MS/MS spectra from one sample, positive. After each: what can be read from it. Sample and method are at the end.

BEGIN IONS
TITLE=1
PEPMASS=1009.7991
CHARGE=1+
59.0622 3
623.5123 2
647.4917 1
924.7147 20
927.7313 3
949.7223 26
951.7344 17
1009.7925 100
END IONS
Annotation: The ion is C65H105N2O6+. This ion alone may not settle the call. RT = 9.9 min.
Assigned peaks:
  924.7147 C60H94NO6+
  927.7313 C63H95N2O3+
  949.7223 C62H95NO6+•
  951.7344 C62H97NO6+•
  1009.7925 C65H105N2O6+ precursor

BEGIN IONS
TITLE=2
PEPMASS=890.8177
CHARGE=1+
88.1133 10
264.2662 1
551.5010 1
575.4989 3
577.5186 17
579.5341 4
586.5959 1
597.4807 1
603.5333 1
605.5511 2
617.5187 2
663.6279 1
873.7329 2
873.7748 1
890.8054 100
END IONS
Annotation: The ion is C56H108NO6+. RT = 10.2 min.
Assigned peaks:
  551.5010 C35H67O4+
  577.5186 C37H69O4+
  579.5341 C37H71O4+
  586.5959 C40H76NO+
  603.5333 C39H71O4+
  605.5511 C39H73O4+
  663.6279 C43H83O4+

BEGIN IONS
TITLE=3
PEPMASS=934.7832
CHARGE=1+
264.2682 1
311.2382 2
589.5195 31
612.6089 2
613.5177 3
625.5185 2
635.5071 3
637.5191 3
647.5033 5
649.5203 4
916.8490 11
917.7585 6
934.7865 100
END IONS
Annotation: [M+NH4]+ of TG 57:8, C60H100O6 (rule-based lipid annotation). RT = 10.2 min.
Assigned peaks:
  264.2682 C18H34N+
  311.2382 C22H31O+
  589.5195 C38H69O4+
  612.6089 C42H78NO+
  613.5177 C40H69O4+
  625.5185 C41H69O4+
  635.5071 C42H67O4+
  637.5191 C42H69O4+
  647.5033 C43H67O4+
  649.5203 C43H69O4+
  917.7585 C60H101O6+
  934.7865 C60H104NO6+ precursor

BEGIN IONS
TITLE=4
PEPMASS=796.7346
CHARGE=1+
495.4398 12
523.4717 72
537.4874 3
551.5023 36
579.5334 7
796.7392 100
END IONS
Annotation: Ion C49H98NO6+, likely [M+NH4]+ of C49H94O6; structure open. RT = 10.3 min.
Assigned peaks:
  495.4398 C31H59O4+
  523.4717 C33H63O4+
  537.4874 C34H65O4+
  551.5023 C35H67O4+
  579.5334 C37H71O4+
  796.7392 C49H98NO6+ precursor

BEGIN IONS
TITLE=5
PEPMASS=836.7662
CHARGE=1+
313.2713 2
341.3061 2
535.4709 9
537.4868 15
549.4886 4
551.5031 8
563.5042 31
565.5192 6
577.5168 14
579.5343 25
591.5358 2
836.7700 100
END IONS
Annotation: Ion C52H102NO6+, likely [M+NH4]+ of C52H98O6; structure open. RT = 10.5 min.
Assigned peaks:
  341.3061 C21H41O3+
  535.4709 C34H63O4+
  537.4868 C34H65O4+
  549.4886 C35H65O4+
  551.5031 C35H67O4+
  563.5042 C36H67O4+
  565.5192 C36H69O4+
  577.5168 C37H69O4+
  579.5343 C37H71O4+
  591.5358 C38H71O4+
  836.7700 C52H102NO6+ precursor

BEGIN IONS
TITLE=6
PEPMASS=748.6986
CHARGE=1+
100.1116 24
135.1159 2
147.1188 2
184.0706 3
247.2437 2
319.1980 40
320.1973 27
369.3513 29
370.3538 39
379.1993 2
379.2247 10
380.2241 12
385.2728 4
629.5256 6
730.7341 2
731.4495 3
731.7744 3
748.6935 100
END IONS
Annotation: The ion is best explained as C51H90NO2+. RT = 10.8 min.
Assigned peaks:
  100.1116 C6H14N+
  135.1159 C10H15+
  247.2437 C18H31+
  369.3513 C27H45+
  748.6935 C51H90NO2+ precursor

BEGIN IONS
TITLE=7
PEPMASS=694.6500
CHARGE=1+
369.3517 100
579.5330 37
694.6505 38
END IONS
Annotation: CE 20:2, C47H80O2, [M+NH4]+; cholesteryl ester by its class-specific fragments. Double-bond position and branching are not determined. RT = 11.0 min.
Assigned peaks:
  369.3517 C27H45+
  694.6505 C47H84NO2+ precursor

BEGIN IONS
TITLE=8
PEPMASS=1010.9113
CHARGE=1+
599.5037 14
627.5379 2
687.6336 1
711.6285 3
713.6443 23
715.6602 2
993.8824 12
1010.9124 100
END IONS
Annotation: [M+NH4]+ of TG 62:5, C65H116O6 (rule-based lipid annotation). Sum composition; the individual chains are not resolved. RT = 11.1 min.
Assigned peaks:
  599.5037 C39H67O4+
  627.5379 C41H71O4+
  687.6336 C45H83O4+
  711.6285 C47H83O4+
  713.6443 C47H85O4+
  715.6602 C47H87O4+
  993.8824 C65H117O6+
  1010.9124 C65H120NO6+ precursor

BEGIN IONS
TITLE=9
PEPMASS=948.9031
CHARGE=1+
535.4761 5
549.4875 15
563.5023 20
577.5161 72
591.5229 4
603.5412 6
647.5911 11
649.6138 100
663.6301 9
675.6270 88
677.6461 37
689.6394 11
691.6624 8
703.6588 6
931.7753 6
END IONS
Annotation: Ion C60H118NO6+, likely [M+NH4]+ of C60H114O6; structure open. RT = 11.4 min.
Assigned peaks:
  535.4761 C34H63O4+
  549.4875 C35H65O4+
  563.5023 C36H67O4+
  577.5161 C37H69O4+
  649.6138 C42H81O4+
  663.6301 C43H83O4+
  675.6270 C44H83O4+
  677.6461 C44H85O4+
  691.6624 C45H87O4+
  703.6588 C46H87O4+

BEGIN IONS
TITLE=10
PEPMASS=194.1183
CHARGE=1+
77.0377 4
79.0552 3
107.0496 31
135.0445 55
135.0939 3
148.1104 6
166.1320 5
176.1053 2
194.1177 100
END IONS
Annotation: The ion is C11H16NO2+. RT = 18.0 min.
Assigned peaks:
  77.0377 C6H5+
  79.0552 C6H7+
  107.0496 C7H7O+
  135.0445 C8H7O2+
  194.1177 C11H16NO2+ precursor

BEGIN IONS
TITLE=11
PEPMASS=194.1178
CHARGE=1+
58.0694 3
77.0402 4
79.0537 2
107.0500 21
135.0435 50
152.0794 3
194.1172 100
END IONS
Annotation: The ion is C11H16NO2+. RT = 18.3 min.
Assigned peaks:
  79.0537 C6H7+
  107.0500 C7H7O+
  135.0435 C8H7O2+
  194.1172 C11H16NO2+ precursor

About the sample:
Source: Rattus norvegicus
Study design: Plasma metabolomics of rats selected for high or low response to training (HRT, LRT) or high or low intrinsic running capacity (HCR, LCR). Aged rats were trained or left untrained, and young, mature and old animals were compared.
Method: RP LC-QTOF
Material: plasma
Study: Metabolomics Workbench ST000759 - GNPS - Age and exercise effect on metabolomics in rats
